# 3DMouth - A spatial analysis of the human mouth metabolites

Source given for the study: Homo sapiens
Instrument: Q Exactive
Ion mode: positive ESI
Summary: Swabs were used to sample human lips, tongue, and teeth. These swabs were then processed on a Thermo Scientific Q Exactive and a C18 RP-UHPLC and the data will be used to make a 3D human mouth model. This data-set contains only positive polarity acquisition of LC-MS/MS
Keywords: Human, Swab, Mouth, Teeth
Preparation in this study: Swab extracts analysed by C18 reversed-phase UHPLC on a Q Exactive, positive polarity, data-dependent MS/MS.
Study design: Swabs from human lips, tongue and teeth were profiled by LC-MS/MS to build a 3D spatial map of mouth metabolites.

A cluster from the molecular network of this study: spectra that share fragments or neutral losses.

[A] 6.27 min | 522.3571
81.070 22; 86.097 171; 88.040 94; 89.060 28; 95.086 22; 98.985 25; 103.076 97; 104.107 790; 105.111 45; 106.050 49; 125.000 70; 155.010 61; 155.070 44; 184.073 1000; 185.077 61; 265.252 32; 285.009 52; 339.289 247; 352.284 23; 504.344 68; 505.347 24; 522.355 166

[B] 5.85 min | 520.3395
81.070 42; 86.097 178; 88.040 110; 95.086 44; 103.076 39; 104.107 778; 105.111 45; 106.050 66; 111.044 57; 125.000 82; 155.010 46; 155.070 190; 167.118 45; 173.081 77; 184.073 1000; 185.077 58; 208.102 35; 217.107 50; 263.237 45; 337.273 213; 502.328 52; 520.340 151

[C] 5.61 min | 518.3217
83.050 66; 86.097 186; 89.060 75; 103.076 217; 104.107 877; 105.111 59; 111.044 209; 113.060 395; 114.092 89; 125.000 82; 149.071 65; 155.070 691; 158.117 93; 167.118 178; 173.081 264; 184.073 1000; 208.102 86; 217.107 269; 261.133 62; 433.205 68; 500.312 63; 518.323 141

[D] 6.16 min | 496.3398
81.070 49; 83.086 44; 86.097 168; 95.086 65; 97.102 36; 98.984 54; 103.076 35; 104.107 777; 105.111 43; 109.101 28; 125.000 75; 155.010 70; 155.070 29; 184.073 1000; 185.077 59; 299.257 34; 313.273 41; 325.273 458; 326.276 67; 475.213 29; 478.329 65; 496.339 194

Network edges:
A - B: 2.018 (+H2)
A - D: 26.017 (+C2H2)
B - C: 2.018 (+H2)

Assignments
A: Lipid: LPC 18:1 (C26H52NO7P, [M+H]+).
B: Lipid: LPC 18:2 (C26H50NO7P, [M+H]+).
D: Level 3: LPC 16:0 | C24H50NO7P | [M+H]+.
C: Peaks explained: 184.073 C5H15NO4P+, 113.060 C6H9O2+, 104.107 C5H14NO+. Fragments are those of a lysophosphatidylcholine. Mass fits LPC 18:3, C26H48NO7P, as [M+H]+.
